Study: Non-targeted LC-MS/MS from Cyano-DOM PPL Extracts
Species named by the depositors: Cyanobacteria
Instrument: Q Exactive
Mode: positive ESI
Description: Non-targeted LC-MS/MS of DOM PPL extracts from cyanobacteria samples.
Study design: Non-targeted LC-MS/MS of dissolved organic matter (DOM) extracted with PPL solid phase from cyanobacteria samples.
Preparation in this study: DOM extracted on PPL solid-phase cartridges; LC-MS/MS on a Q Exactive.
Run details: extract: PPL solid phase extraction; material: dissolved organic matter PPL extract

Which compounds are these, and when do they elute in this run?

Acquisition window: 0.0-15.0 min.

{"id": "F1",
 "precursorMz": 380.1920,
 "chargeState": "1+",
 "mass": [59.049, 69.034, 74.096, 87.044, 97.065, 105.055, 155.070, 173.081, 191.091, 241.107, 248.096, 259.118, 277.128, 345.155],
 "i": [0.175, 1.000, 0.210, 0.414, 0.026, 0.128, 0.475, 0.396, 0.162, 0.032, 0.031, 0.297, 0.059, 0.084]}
Ion formula C16H30NO9+; adduct and structure open. tR 4.7 min.
Peaks: 59.049 = C3H7O+; 69.034 = C4H5O+; 87.044 = C4H7O2+; 105.055 = C4H9O3+; 155.070 = C8H11O3+; 173.081 = C8H13O4+; 191.091 = C8H15O5+; 259.118 = C12H19O6+; 277.128 = C12H21O7+; 345.155 = C16H25O8+

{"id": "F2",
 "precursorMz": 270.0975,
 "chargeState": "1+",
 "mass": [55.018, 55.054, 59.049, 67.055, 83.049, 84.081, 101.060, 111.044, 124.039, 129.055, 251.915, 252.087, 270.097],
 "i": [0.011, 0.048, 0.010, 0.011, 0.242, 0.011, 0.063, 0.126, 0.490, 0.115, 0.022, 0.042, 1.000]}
Ion formula C12H16NO6+; adduct and structure open. tR 1.0 min.
Peaks: 55.054 = C4H7+; 83.049 = C5H7O+; 101.060 = C5H9O2+; 111.044 = C6H7O2+; 124.039 = C6H6NO2+; 129.055 = C6H9O3+; 252.087 = C12H14NO5+; 270.097 = precursor

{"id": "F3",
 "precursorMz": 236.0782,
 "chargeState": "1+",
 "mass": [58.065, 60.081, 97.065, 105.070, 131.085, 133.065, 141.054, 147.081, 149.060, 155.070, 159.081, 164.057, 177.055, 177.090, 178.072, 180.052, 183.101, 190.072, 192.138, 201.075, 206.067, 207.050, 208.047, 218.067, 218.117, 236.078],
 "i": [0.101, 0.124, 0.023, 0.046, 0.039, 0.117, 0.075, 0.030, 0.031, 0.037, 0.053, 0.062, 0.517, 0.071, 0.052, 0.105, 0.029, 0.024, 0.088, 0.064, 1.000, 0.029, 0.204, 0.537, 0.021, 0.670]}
C9H10N5O3+; most likely C9H9N5O3 as [M+H]+. No structure assigned. Class: Pteridines and derivatives. tR 2.4 min.
Peaks: 164.057 = C6H6N5O+; 178.072 = C7H8N5O+; 180.052 = C6H6N5O2+; 206.067 = C8H8N5O2+; 208.047 = C7H6N5O3+; 218.067 = C9H8N5O2+; 236.078 = precursor

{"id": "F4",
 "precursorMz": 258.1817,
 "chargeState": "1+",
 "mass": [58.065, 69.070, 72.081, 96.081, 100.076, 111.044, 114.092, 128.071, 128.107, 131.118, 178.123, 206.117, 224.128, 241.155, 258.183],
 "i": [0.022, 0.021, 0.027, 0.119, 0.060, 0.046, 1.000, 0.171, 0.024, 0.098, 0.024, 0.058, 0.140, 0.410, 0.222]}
C12H24N3O3+; most likely C12H23N3O3 as [M+H]+. No structure assigned. Class: Fatty Acyls. tR 2.6 min.
Structure candidates for C12H23N3O3 [M+H]+, most likely first: NC(=O)CCCCCNC(=O)CCCCC(N)=O (in silico): 0.18; none of these: 0.82
Peaks: 96.081 = C6H10N+; 100.076 = C5H10NO+; 111.044 = C6H7O2+; 114.092 = C6H12NO+; 128.071 = C6H10NO2+; 131.118 = C6H15N2O+; 241.155 = C12H21N2O3+; 258.183 = precursor

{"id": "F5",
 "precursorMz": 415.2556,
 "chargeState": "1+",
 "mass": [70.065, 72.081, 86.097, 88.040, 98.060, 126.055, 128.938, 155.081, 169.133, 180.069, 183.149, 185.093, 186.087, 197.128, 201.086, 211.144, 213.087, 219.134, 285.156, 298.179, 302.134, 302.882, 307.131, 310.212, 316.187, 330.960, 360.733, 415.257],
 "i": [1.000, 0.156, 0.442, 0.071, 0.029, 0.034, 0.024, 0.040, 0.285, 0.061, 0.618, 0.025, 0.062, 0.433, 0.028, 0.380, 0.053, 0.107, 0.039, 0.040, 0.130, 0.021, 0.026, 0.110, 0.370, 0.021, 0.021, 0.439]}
C19H35N4O6+; most likely C19H34N4O6 as [M+H]+. No structure assigned. Class: Polypeptides. tR 2.7 min.
Peaks: 70.065 = C4H8N+; 72.081 = C4H10N+; 86.097 = C5H12N+; 88.040 = C3H6NO2+; 169.133 = C9H17N2O+; 183.149 = C10H19N2O+; 186.087 = C7H12N3O3+; 197.128 = C10H17N2O2+; 211.144 = C11H19N2O2+; 213.087 = C9H13N2O4+; 219.134 = C9H19N2O4+; 302.134 = C12H20N3O6+; 310.212 = C16H28N3O3+; 316.187 = C14H26N3O5+; 415.257 = precursor

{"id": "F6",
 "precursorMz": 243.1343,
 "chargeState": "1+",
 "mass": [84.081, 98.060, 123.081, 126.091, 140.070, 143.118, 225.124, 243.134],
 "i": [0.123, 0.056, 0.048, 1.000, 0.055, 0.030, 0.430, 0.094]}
C11H19N2O4+; most likely C11H18N2O4 as [M+H]+. No structure assigned. tR 2.7 min.
Structure candidates for C11H18N2O4 [M+H]+, most likely first: 4-oxo-4-[3-(2-oxopyrrolidin-1-yl)propylamino]butanoic acid, O=C(O)CCC(=O)NCCCN1CCCC1=O (in silico): 0.21; none of these: 0.79
Peaks: 84.081 = C5H10N+; 98.060 = C5H8NO+; 123.081 = C8H11O+; 126.091 = C7H12NO+; 140.070 = C7H10NO2+; 225.124 = C11H17N2O3+; 243.134 = precursor

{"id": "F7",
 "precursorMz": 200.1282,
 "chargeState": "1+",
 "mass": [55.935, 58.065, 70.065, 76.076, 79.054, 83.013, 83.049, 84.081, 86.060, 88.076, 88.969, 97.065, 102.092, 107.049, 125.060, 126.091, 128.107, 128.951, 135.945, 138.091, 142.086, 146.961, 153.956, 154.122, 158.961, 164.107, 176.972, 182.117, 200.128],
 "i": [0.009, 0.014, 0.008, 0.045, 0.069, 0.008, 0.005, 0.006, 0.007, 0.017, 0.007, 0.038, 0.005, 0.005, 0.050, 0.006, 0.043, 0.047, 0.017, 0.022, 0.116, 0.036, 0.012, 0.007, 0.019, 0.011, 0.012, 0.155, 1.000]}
C10H18NO3+; most likely C10H17NO3 as [M+H]+. No structure assigned. tR 1.2 min.
Peaks: 58.065 = C3H8N+; 70.065 = C4H8N+; 76.076 = C3H10NO+; 79.054 = C6H7+; 83.013 = C4H3O2+; 86.060 = C4H8NO+; 88.076 = C4H10NO+; 97.065 = C6H9O+; 125.060 = C7H9O2+; 128.107 = C7H14NO+; 138.091 = C8H12NO+; 142.086 = C7H12NO2+; 154.122 = C9H16NO+; 164.107 = C10H14NO+; 182.117 = C10H16NO2+; 200.128 = precursor

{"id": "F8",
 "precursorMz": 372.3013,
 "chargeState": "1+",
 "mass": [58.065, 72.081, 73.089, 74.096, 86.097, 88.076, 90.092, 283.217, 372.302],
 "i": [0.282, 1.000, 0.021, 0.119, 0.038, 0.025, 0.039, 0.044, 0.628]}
Formula C23H37N3O ([M+H]+), rings plus double bonds: 7. No structure assigned. tR 8.7 min.
Peaks: 58.065 = C3H8N+; 72.081 = C4H10N+; 74.096 = C4H12N+; 283.217 = C19H27N2+; 372.302 = precursor

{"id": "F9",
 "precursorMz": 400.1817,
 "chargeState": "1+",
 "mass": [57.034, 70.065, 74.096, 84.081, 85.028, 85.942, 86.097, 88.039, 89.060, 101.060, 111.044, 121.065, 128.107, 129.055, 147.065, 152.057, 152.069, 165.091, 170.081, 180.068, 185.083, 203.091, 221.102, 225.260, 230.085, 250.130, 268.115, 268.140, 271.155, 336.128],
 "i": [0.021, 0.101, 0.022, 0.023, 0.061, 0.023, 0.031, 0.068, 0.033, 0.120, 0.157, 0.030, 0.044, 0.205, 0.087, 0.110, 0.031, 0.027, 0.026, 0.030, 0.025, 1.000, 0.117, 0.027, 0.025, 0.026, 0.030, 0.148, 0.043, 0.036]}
C15H30NO11+; most likely C15H26O11 as [M+NH4]+. No structure assigned. tR 2.6 min.
Peaks: 85.028 = C4H5O2+; 101.060 = C5H9O2+; 111.044 = C6H7O2+; 129.055 = C6H9O3+; 147.065 = C6H11O4+; 203.091 = C9H15O5+; 221.102 = C9H17O6+; 268.140 = C10H22NO7+; 271.155 = C14H23O5+

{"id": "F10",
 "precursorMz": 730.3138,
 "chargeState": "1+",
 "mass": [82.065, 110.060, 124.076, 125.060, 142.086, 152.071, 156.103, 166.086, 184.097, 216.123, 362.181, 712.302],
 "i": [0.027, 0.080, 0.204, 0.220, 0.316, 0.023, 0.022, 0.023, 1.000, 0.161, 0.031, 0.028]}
Ion formula C30H52NO19+; adduct and structure open. Class: Organooxygen compounds. tR 2.8 min.
Peaks: 110.060 = C6H8NO+; 124.076 = C7H10NO+; 125.060 = C7H9O2+; 142.086 = C7H12NO2+; 184.097 = C9H14NO3+; 216.123 = C10H18NO4+

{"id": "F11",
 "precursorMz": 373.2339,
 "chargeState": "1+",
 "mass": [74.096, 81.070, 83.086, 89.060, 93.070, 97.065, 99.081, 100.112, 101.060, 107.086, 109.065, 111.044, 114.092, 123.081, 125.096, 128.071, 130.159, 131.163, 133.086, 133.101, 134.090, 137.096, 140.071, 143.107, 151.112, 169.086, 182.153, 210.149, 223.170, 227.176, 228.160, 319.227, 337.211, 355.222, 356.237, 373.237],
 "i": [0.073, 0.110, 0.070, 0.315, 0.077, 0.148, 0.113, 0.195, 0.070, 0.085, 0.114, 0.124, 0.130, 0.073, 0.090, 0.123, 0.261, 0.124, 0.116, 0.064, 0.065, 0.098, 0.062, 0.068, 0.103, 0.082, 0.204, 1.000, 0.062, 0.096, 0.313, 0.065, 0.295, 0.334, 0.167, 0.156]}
Tentative composition C18H33N2O6+. tR 3.6 min.
Structure candidates for C18H32N2O6 [M+H]+, most likely first: CC1(C)OC(=O)N(CCCCCCN2C(=O)OC(C)(C)C2(C)O)C1(C)O: 0.31; CC(C)CCCCC(=O)NC(C(=O)NCC(=O)C(C)(C)C(=O)O)C(C)O: 0.06; none of these: 0.63
Peaks: 74.096 = C4H12N+; 81.070 = C6H9+; 83.086 = C6H11+; 89.060 = C4H9O2+; 93.070 = C7H9+; 97.065 = C6H9O+; 99.081 = C6H11O+; 100.112 = C6H14N+; 101.060 = C5H9O2+; 107.086 = C8H11+; 109.065 = C7H9O+; 111.044 = C6H7O2+; 114.092 = C6H12NO+; 123.081 = C8H11O+; 125.096 = C8H13O+; 128.071 = C6H10NO2+; 130.159 = C8H20N+; 133.086 = C6H13O3+; 133.101 = C10H13+; 137.096 = C9H13O+; 140.071 = C7H10NO2+; 143.107 = C8H15O2+; 151.112 = C10H15O+; 169.086 = C9H13O3+; 182.153 = C11H20NO+; 210.149 = C12H20NO2+; 223.170 = C14H23O2+; 227.176 = C12H23N2O2+; 228.160 = C12H22NO3+; 337.211 = C18H29N2O4+; 355.222 = C18H31N2O5+; 373.237 = precursor

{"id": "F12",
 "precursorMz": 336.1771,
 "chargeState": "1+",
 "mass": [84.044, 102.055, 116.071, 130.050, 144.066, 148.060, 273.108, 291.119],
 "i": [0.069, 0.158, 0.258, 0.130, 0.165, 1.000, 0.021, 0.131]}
C13H26N3O7+; most likely C13H22N2O7 as [M+NH4]+. No structure assigned. Class: Carboxylic acids and derivatives. tR 1.8 min.
Peaks: 84.044 = C4H6NO+; 102.055 = C4H8NO2+; 116.071 = C5H10NO2+; 130.050 = C5H8NO3+; 144.066 = C6H10NO3+; 148.060 = C5H10NO4+; 291.119 = C11H19N2O7+

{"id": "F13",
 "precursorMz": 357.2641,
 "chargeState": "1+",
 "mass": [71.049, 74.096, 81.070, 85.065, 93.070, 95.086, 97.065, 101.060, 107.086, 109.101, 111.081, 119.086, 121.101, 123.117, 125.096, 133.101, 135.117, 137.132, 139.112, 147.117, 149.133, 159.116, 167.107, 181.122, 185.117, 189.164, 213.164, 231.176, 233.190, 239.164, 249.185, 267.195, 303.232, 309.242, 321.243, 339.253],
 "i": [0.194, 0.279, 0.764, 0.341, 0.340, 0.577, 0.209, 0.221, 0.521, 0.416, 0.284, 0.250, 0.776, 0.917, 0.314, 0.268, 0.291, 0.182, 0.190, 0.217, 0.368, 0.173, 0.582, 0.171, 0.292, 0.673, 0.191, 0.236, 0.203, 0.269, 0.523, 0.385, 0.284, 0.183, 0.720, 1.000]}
C20H37O5+; most likely C20H36O5 as [M+H]+. No structure assigned. tR 5.4 min.
Peaks: 71.049 = C4H7O+; 81.070 = C6H9+; 85.065 = C5H9O+; 93.070 = C7H9+; 95.086 = C7H11+; 97.065 = C6H9O+; 101.060 = C5H9O2+; 107.086 = C8H11+; 109.101 = C8H13+; 111.081 = C7H11O+; 119.086 = C9H11+; 121.101 = C9H13+; 123.117 = C9H15+; 125.096 = C8H13O+; 133.101 = C10H13+; 135.117 = C10H15+; 137.132 = C10H17+; 139.112 = C9H15O+; 147.117 = C11H15+; 149.133 = C11H17+; 159.116 = C12H15+; 167.107 = C10H15O2+; 181.122 = C11H17O2+; 185.117 = C10H17O3+; 189.164 = C14H21+; 239.164 = C14H23O3+; 267.195 = C16H27O3+; 303.232 = C20H31O2+; 309.242 = C19H33O3+; 321.243 = C20H33O3+; 339.253 = C20H35O4+

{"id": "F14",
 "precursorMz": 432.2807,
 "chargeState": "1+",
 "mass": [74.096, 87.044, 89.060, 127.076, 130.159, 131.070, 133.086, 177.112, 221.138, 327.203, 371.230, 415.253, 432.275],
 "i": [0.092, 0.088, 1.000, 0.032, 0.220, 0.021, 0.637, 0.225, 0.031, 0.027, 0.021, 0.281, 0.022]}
Ion formula C18H42NO10+; adduct and structure open. Class: Organooxygen compounds. tR 3.6 min.
Peaks: 87.044 = C4H7O2+; 89.060 = C4H9O2+; 133.086 = C6H13O3+; 177.112 = C8H17O4+; 415.253 = C18H39O10+

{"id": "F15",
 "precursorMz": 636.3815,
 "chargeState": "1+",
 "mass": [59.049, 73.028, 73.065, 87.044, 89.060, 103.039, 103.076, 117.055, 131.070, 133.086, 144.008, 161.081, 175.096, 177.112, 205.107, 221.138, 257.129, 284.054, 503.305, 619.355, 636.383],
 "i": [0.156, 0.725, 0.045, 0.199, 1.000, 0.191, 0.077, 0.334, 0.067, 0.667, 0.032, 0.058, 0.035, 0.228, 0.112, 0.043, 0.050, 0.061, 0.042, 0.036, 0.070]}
C27H58NO15+; most likely C27H54O15 as [M+NH4]+. No structure assigned. Class: Carboxylic acids and derivatives. tR 4.0 min.
Structure candidates for C27H54O15 [M+NH4]+, most likely first: O=C(O)CCOCCOCCOCCOCCOCCOCCOCCOCCOCCOCCOCCOCCO: 0.16; O=COCCOCCOCCOCCOCCOCCOCCOCCOCCOCCOCCOCCOCCO (in silico): 0.11; COC(=O)COCCOCCOCCOCCOCCOCCOCCOCCOCCOCCOCCOCCO: 0.07; none of these: 0.66
Peaks: 59.049 = C3H7O+; 73.028 = C3H5O2+; 73.065 = C4H9O+; 87.044 = C4H7O2+; 89.060 = C4H9O2+; 103.039 = C4H7O3+; 103.076 = C5H11O2+; 117.055 = C5H9O3+; 131.070 = C6H11O3+; 133.086 = C6H13O3+; 161.081 = C7H13O4+; 177.112 = C8H17O4+; 205.107 = C9H17O5+; 221.138 = C10H21O5+; 503.305 = C22H47O12+; 636.383 = precursor

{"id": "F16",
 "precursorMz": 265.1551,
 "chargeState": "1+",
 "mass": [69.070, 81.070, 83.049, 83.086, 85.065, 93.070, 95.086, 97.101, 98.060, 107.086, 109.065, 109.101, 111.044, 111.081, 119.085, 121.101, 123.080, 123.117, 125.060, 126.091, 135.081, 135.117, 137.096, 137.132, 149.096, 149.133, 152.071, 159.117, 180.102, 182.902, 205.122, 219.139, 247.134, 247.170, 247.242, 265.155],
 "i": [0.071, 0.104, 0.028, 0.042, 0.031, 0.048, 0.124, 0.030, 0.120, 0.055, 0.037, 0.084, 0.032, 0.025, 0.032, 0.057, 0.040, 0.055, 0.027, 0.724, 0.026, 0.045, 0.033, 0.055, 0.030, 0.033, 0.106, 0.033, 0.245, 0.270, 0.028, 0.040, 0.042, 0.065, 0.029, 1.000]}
Ion formula C14H21N2O3+; adduct and structure open. Another ion of the same compound would help confirm this. tR 4.9 min.
Peaks: 69.070 = C5H9+; 81.070 = C6H9+; 83.086 = C6H11+; 85.065 = C5H9O+; 93.070 = C7H9+; 95.086 = C7H11+; 97.101 = C7H13+; 98.060 = C5H8NO+; 107.086 = C8H11+; 109.065 = C7H9O+; 109.101 = C8H13+; 111.044 = C6H7O2+; 119.085 = C9H11+; 121.101 = C9H13+; 123.080 = C8H11O+; 123.117 = C9H15+; 126.091 = C7H12NO+; 135.117 = C10H15+; 137.096 = C9H13O+; 137.132 = C10H17+; 149.096 = C10H13O+; 149.133 = C11H17+; 152.071 = C8H10NO2+; 159.117 = C12H15+; 180.102 = C10H14NO2+; 265.155 = precursor

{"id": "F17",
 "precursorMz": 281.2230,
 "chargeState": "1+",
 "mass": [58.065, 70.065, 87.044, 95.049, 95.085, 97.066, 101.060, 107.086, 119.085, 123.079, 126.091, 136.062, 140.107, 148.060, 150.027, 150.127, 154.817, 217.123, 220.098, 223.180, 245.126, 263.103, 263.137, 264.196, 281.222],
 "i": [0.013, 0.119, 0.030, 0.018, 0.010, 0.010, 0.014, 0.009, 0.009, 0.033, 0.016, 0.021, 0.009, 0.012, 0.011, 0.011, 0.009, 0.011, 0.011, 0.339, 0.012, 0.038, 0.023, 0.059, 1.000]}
C16H29N2O2+; most likely C16H28N2O2 as [M+H]+. No structure assigned. tR 2.7 min.
Peaks: 70.065 = C4H8N+; 87.044 = C4H7O2+; 95.049 = C6H7O+; 101.060 = C5H9O2+; 126.091 = C7H12NO+; 223.180 = C13H23N2O+; 264.196 = C16H26NO2+; 281.222 = precursor
